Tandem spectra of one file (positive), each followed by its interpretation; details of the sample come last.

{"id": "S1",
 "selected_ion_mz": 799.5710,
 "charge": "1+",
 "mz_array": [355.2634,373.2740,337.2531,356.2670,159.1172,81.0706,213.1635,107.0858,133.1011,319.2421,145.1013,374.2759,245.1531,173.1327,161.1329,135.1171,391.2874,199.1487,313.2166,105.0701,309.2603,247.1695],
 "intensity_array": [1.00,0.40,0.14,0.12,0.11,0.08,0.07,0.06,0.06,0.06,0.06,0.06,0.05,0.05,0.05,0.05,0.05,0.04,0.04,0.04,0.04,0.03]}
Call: Composition C48H79O9+; not identified further. This ion alone may not settle the call. Confidence 0.93. Observed at 4.4 min.
Peaks:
  373.2740: C24H37O3+
  355.2634: C24H35O2+
  337.2531: C24H33O+
  319.2421: C24H31+
  313.2166: C21H29O2+
  213.1635: C16H21+
  199.1487: C15H19+
  173.1327: C13H17+
  161.1329: C12H17+
  159.1172: C12H15+
  145.1013: C11H13+
  135.1171: C10H15+
  133.1011: C10H13+
  107.0858: C8H11+
  81.0706: C6H9+

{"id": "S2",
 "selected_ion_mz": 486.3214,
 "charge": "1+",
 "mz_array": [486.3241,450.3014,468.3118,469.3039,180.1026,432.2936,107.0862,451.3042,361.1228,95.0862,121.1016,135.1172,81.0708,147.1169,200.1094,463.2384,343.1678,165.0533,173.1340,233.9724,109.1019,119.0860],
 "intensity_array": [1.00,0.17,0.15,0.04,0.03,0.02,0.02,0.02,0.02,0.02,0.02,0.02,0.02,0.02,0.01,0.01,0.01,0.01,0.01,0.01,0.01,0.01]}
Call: Composition C29H44NO5+; not identified further. This ion alone may not settle the call. Confidence 0.90. Observed at 4.4 min.
Peaks:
  486.3241: C29H44NO5+ precursor
  468.3118: C29H42NO4+ (loss of H2O)
  450.3014: C29H40NO3+ (loss of 2 H2O)
  180.1026: C10H14NO2+
  147.1169: C11H15+
  135.1172: C10H15+
  121.1016: C9H13+
  119.0860: C9H11+
  109.1019: C8H13+
  107.0862: C8H11+
  95.0862: C7H11+
  81.0708: C6H9+

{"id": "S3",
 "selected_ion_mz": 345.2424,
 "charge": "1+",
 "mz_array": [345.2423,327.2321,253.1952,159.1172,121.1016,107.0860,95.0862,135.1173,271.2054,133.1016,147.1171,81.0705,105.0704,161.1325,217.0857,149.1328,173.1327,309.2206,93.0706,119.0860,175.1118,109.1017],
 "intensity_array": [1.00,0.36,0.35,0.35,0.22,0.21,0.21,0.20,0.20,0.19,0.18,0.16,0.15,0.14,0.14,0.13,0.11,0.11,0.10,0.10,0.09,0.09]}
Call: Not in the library, but it fragments like 9-acetyl-17-hydroxy-10,14-dimethyl-20-oxahexacyclo[11.9.0.0<2,10>.0<4,9>.0<14, 19>.0<19,21>]docosane (CC(=O)C12CCCCC1CC1C3CC4OC45CC(O)CCC5(C)C3CCC12C) offset by -42.0470 = -C3H6. Likely C22H32O3, observed as [M+H]+. The link is tentative. Observed at 4.6 min.
Peaks:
  345.2423: C22H33O3+ precursor
  327.2321: C22H31O2+ (loss of H2O)
  175.1118: C12H15O+
  173.1327: C13H17+
  161.1325: C12H17+
  159.1172: C12H15+
  149.1328: C11H17+
  147.1171: C11H15+
  135.1173: C10H15+
  133.1016: C10H13+
  121.1016: C9H13+
  119.0860: C9H11+
  109.1017: C8H13+
  107.0860: C8H11+
  105.0704: C8H9+
  95.0862: C7H11+
  93.0706: C7H9+
  81.0705: C6H9+

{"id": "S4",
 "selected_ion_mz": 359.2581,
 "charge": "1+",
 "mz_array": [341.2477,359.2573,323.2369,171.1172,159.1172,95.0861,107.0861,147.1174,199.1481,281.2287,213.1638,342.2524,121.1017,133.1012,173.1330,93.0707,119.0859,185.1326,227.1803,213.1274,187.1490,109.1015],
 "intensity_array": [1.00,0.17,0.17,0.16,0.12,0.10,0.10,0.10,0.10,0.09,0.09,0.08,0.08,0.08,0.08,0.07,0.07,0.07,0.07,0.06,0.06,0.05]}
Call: [M+H-2H2O]+ of C23H38O5; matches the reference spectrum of CC(CC(=O)O)C1CCC2C3C(O)CC4CC(O)CCC4(C)C3CC(O)C12C. Isomers are not excluded. Observed at 4.6 min.
Peaks:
  359.2573: C23H35O3+ precursor
  341.2477: C23H33O2+ (loss of H2O)
  323.2369: C23H31O+ (loss of 2 H2O)
  227.1803: C17H23+
  213.1638: C16H21+
  213.1274: C15H17O+
  199.1481: C15H19+
  187.1490: C14H19+
  185.1326: C14H17+
  173.1330: C13H17+
  171.1172: C13H15+
  159.1172: C12H15+
  147.1174: C11H15+
  133.1012: C10H13+
  121.1017: C9H13+
  119.0859: C9H11+
  107.0861: C8H11+

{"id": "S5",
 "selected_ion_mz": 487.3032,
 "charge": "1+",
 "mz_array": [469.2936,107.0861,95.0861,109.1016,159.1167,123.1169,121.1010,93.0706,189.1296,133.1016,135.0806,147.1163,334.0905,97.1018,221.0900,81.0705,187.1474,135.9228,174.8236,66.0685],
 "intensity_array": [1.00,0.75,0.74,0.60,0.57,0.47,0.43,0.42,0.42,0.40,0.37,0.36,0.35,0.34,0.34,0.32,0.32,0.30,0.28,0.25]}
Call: Ion C27H44NaO6+, likely [M+Na]+ of C27H44O6; structure open. Confidence 0.98. Observed at 4.8 min.
Peaks:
  469.2936: C27H42NaO5+ (loss of H2O)
  159.1167: C12H15+
  147.1163: C11H15+
  135.0806: C9H11O+
  133.1016: C10H13+
  123.1169: C9H15+
  121.1010: C9H13+
  109.1016: C8H13+
  107.0861: C8H11+
  97.1018: C7H13+
  95.0861: C7H11+
  93.0706: C7H9+
  81.0705: C6H9+
Chance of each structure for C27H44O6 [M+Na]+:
  Ecdysone, CC(C(O)CCC(C)(C)O)C1CCC2(O)C3=CC(=O)C4CC(O)C(O)CC4(C)C3CCC12C 0.44
  Ponasterone A, CC(C)CCC(O)C(C)(O)C1CCC2(O)C3=CC(=O)C4CC(O)C(O)CC4(C)C3CCC12C 0.12
  CC(C)(O)CCC(O)C(C)(O)C1CCC2C3=CC(=O)C4CC(O)C(O)CC4(C)C3CCC21C 0.10
  2-Deoxy-20-hydroxyecdysone, CC(C)(O)CCC(O)C(C)(O)C1CCC2(O)C3=CC(=O)C4CC(O)CCC4(C)C3CCC12C 0.09
  CC(CCC(O)C(C)(C)O)C1CCC2C(=CC3OOCC4=C3CC(O)CC4O)CCCC21C 0.04
  other 0.21

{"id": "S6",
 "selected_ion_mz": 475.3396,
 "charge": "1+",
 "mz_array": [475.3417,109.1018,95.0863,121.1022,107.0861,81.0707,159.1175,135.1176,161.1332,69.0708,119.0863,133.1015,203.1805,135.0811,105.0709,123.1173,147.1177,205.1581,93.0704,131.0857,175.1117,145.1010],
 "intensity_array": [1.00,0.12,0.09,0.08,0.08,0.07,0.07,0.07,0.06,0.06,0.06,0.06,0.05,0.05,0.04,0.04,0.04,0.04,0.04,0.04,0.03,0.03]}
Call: Composition C29H47O5+; not identified further. Confidence 0.98. Observed at 4.8 min.
Peaks:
  475.3417: C29H47O5+ precursor
  203.1805: C15H23+
  175.1117: C12H15O+
  161.1332: C12H17+
  159.1175: C12H15+
  147.1177: C11H15+
  145.1010: C11H13+
  135.1176: C10H15+
  135.0811: C9H11O+
  133.1015: C10H13+
  131.0857: C10H11+
  123.1173: C9H15+
  121.1022: C9H13+
  119.0863: C9H11+
  109.1018: C8H13+
  107.0861: C8H11+
  105.0709: C8H9+
  95.0863: C7H11+
  93.0704: C7H9+
  81.0707: C6H9+
  69.0708: C5H9+

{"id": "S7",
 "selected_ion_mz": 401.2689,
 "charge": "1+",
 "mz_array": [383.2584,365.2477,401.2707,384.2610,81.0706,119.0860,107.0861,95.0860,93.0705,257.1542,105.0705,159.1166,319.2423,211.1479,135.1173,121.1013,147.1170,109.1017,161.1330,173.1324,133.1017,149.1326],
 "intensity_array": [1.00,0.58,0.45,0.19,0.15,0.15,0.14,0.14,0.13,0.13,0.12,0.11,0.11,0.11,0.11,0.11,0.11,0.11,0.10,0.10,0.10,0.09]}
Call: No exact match. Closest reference: Digitoxigenin, CC12CCC(O)CC1CCC1C2CCC2(C)C(C3=CC(=O)OC3)CCC12O ([M+H]+ 375.2530), shifted by +26.0157 (+C2H2). That gives C25H36O4 ([M+H]+). Treat the relationship as a lead only. Observed at 5.0 min.
Peaks:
  401.2707: C25H37O4+ precursor
  383.2584: C25H35O3+ (loss of H2O)
  365.2477: C25H33O2+ (loss of 2 H2O)
  319.2423: C24H31+ (loss of CH6O4)
  257.1542: C17H21O2+
  211.1479: C16H19+
  173.1324: C13H17+
  161.1330: C12H17+
  159.1166: C12H15+
  149.1326: C11H17+
  147.1170: C11H15+
  135.1173: C10H15+
  133.1017: C10H13+
  121.1013: C9H13+
  119.0860: C9H11+
  109.1017: C8H13+
  107.0861: C8H11+
  105.0705: C8H9+
  95.0860: C7H11+
  93.0705: C7H9+
  81.0706: C6H9+

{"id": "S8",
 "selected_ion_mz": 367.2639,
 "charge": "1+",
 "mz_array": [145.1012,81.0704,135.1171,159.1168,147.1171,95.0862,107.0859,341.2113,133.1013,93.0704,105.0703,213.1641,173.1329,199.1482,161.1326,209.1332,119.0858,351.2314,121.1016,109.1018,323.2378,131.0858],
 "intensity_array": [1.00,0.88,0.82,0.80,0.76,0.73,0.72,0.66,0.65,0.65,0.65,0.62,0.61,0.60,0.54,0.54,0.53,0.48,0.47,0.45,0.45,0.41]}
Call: Ion formula probably C25H35O2+. This ion alone may not settle the call. Confidence 0.66. Observed at 5.1 min.
Peaks:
  323.2378: C23H31O+ (loss of C2H4O)
  213.1641: C16H21+
  209.1332: C16H17+
  199.1482: C15H19+
  173.1329: C13H17+
  161.1326: C12H17+
  159.1168: C12H15+
  147.1171: C11H15+
  145.1012: C11H13+
  135.1171: C10H15+
  133.1013: C10H13+
  131.0858: C10H11+
  121.1016: C9H13+
  119.0858: C9H11+
  109.1018: C8H13+
  107.0859: C8H11+
  105.0703: C8H9+
  95.0862: C7H11+
  93.0704: C7H9+
  81.0704: C6H9+

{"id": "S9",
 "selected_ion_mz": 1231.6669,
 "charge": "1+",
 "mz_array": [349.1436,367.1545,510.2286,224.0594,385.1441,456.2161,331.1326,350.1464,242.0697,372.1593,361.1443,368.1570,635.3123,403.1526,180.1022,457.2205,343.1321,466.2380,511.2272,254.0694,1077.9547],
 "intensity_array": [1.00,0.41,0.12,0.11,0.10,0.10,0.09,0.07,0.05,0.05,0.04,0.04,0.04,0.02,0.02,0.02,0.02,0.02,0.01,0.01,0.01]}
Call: No annotation. Observed at 5.2 min.

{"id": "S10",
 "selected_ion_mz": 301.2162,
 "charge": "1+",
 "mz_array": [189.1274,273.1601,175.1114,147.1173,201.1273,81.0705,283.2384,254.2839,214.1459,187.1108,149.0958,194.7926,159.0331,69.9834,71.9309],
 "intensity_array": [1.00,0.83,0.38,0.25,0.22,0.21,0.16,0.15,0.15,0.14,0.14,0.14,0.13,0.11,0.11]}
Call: Composition C20H29O2+; not identified further. Confidence 0.98. Observed at 6.4 min.
Peaks:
  201.1273: C14H17O+
  189.1274: C13H17O+
  175.1114: C12H15O+
  149.0958: C10H13O+
  147.1173: C11H15+
  81.0705: C6H9+
Chance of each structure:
  CCC12CCC(=O)C=C1CCC1C2=CCC2(C)C(O)CCC12 as [M+H]+ 0.06
  C=CC1(C)CC(O)C2(C)C3=CCCC(C)(C)C3=CC(=O)C2C1 as [M+H]+ 0.03
  CC(C)c1c(O)ccc2c1CCC1C(C)(C)C(O)CC(O)C21C as [M+H-H2O]+ 0.03
  other 0.88

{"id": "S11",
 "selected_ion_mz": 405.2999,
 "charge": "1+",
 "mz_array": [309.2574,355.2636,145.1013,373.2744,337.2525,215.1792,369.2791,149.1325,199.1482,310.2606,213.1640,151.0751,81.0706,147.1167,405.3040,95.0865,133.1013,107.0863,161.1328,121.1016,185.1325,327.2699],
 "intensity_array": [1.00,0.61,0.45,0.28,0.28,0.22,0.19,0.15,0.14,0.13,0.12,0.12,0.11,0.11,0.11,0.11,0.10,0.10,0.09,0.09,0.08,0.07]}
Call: Putatively methyl (3alpha)-3-hydroxy-12-oxocholan-24-oate (C25H40O4, [M+H]+): COC(=O)CCC(C)C1CCC2C3CCC4CC(O)CCC4(C)C3CC(=O)C12C. Compound class: Lipids and lipid-like molecules > Steroids and steroid derivatives. Observed at 6.5 min.
Peaks:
  405.3040: C25H41O4+ precursor
  373.2744: C24H37O3+ (loss of CH4O)
  369.2791: C25H37O2+ (loss of 2 H2O)
  355.2636: C24H35O2+ (loss of CH6O2)
  337.2525: C24H33O+ (loss of CH8O3)
  327.2699: C23H35O+ (loss of C2H6O3)
  215.1792: C16H23+
  213.1640: C16H21+
  199.1482: C15H19+
  185.1325: C14H17+
  161.1328: C12H17+
  149.1325: C11H17+
  147.1167: C11H15+
  145.1013: C11H13+
  133.1013: C10H13+
  121.1016: C9H13+
  107.0863: C8H11+
  95.0865: C7H11+
  81.0706: C6H9+

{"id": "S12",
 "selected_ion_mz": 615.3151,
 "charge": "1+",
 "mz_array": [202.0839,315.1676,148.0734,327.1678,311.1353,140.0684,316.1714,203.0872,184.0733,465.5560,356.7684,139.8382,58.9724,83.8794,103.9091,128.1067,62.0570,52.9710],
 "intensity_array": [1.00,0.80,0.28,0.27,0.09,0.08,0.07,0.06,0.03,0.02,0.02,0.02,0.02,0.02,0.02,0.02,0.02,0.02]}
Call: Ion C33H44N4NaO6+, likely [M+Na]+ of C33H44N4O6; structure open. Class: Tetrapyrroles and derivatives. Confidence 0.97. Observed at 6.5 min.
Peaks:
  315.1676: C13H23N4O5+
  311.1353: C13H19N4O5+
  202.0839: C10H13NNaO2+
  148.0734: C7H11NNaO+
  140.0684: C5H11NNaO2+
Chance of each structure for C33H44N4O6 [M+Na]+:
  C=CC1=C(C)C(Cc2[nH]c(CC3=C(CCC(=O)O)C(C)C(=CC4NC(=O)C(C)C4CC)N3)c(CCC(=O)O)c2C)NC1=O 0.14
  other 0.86

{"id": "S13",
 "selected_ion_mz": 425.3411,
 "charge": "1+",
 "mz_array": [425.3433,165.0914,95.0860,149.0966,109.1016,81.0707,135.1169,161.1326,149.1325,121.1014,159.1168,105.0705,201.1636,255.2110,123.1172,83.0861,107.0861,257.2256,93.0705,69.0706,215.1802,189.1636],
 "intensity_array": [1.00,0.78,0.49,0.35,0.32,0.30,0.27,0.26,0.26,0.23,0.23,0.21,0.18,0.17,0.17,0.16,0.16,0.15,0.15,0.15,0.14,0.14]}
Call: Ion C29H45O2+, likely [M+H]+ of C29H44O2; structure open. Class: Prenol lipids. Confidence 0.83. Observed at 6.5 min.
Peaks:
  425.3433: C29H45O2+ precursor
  255.2110: C19H27+
  215.1802: C16H23+
  201.1636: C15H21+
  189.1636: C14H21+
  165.0914: C10H13O2+
  161.1326: C12H17+
  159.1168: C12H15+
  149.1325: C11H17+
  149.0966: C10H13O+
  135.1169: C10H15+
  123.1172: C9H15+
  121.1014: C9H13+
  109.1016: C8H13+
  107.0861: C8H11+
  105.0705: C8H9+
  95.0860: C7H11+
  93.0705: C7H9+
  83.0861: C6H11+
  81.0707: C6H9+
  69.0706: C5H9+
Chance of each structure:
  alpha-Tocotrienol, CC(C)=CCCC(C)=CCCC(C)=CCCC1(C)CCc2c(C)c(O)c(C)c(C)c2O1 as [M+H]+ 0.50
  C=C(CCC=C(C)CCC=C(C)CCC=C(C)C)CCc1c(C)c(O)c(C)c(C)c1O as [M+H]+ 0.07
  CC(C)=CCCC(C)=CCCC(C)=CCCC(C)(O)CCc1c(C)c(O)c(C)c(C)c1O as [M+H-H2O]+ 0.05
  C=CC(=C(C)CCC=C(C)CCCC(C)C)C1(C)CCc2c(C)c(O)c(C)c(C)c2O1 as [M+H]+ 0.04
  CC(C)=CCCC(C)=CCCC(C)=CCCC(C)(O)CCc1c(C)c(C)c(O)c(O)c1C as [M+H-H2O]+ 0.04
  other 0.30

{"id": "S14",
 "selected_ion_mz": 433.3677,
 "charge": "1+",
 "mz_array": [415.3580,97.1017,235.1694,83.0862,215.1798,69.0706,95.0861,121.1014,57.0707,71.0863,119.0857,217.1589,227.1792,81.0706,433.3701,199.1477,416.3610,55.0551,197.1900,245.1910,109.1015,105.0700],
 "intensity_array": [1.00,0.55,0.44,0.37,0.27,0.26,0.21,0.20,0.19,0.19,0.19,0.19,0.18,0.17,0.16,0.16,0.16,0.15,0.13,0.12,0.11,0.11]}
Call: Ion formula probably C28H49O3+. Confidence 0.74. Observed at 7.0 min.
Peaks:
  433.3701: C28H49O3+ precursor
  415.3580: C28H47O2+ (loss of H2O)
  245.1910: C17H25O+
  235.1694: C15H23O2+
  227.1792: C17H23+
  217.1589: C15H21O+
  215.1798: C16H23+
  199.1477: C15H19+
  197.1900: C13H25O+
  121.1014: C9H13+
  119.0857: C9H11+
  109.1015: C8H13+
  105.0700: C8H9+
  97.1017: C7H13+
  95.0861: C7H11+
  83.0862: C6H11+
  81.0706: C6H9+
  71.0863: C5H11+
  69.0706: C5H9+
  57.0707: C4H9+
  55.0551: C4H7+

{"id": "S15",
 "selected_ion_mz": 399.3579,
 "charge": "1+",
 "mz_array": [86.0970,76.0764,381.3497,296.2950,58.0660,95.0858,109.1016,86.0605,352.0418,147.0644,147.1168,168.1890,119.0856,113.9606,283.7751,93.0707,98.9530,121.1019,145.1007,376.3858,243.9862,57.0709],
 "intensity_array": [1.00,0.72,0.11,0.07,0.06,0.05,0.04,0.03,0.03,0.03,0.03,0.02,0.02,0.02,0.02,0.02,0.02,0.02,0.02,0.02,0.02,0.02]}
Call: Ion C23H47N2O3+, likely [M+H]+ of C23H46N2O3; structure open. Class: Carboxylic acids and derivatives. Confidence 0.92. Observed at 7.1 min.
Peaks:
  296.2950: C19H38NO+
  95.0858: C7H11+
  86.0970: C5H12N+
  76.0764: C3H10NO+
  58.0660: C3H8N+

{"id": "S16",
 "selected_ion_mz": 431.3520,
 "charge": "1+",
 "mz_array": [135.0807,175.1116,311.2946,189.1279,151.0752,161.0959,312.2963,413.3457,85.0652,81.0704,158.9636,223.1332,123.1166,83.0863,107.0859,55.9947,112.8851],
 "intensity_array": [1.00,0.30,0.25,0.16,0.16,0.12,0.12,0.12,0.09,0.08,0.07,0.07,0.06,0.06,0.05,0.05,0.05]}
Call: Composition C28H47O3+; not identified further. Confidence 0.99. Observed at 7.4 min.
Peaks:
  311.2946: C20H39O2+
  223.1332: C13H19O3+
  189.1279: C13H17O+
  175.1116: C12H15O+
  161.0959: C11H13O+
  151.0752: C9H11O2+
  135.0807: C9H11O+
  123.1166: C9H15+
  107.0859: C8H11+
  85.0652: C5H9O+
  83.0863: C6H11+
  81.0704: C6H9+
Chance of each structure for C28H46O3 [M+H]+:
  Cc1ccc2c(c1C)OC(C)(CCCC(C)CCCC(C)CCCC(C)C(=O)O)CC2 (in silico) 0.14
  other 0.86

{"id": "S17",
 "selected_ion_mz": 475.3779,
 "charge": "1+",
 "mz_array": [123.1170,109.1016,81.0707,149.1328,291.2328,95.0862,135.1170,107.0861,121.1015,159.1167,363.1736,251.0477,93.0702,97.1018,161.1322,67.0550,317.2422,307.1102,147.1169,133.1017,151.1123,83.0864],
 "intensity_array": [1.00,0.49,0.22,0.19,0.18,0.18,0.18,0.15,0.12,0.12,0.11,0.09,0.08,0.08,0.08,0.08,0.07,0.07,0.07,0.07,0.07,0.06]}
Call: Composition C30H51O4+; not identified further. Confidence 0.98. Observed at 7.9 min.
Peaks:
  291.2328: C19H31O2+
  161.1322: C12H17+
  159.1167: C12H15+
  151.1123: C10H15O+
  149.1328: C11H17+
  147.1169: C11H15+
  135.1170: C10H15+
  133.1017: C10H13+
  123.1170: C9H15+
  121.1015: C9H13+
  109.1016: C8H13+
  107.0861: C8H11+
  97.1018: C7H13+
  95.0862: C7H11+
  93.0702: C7H9+
  83.0864: C6H11+
  81.0707: C6H9+
  67.0550: C5H7+

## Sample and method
Organism: Rattus norvegicus
Instrument: Q Exactive
Study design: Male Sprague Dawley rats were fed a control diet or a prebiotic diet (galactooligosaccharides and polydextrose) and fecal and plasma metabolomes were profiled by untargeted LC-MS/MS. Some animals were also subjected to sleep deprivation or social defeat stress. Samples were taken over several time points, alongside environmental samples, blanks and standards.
Latitude and longitude as deposited: 42.06 N, 87.67 W
Time: time point 3
Sleep: ad libitum
Treatment: prebiotic diet (GOS and polydextrose)
Strain: Sprague Dawley
Material: feces
Method: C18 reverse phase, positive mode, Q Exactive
Extract: methanol-water methanol-water (1:1)
Data set: ONR Primary - Stool and Plasma
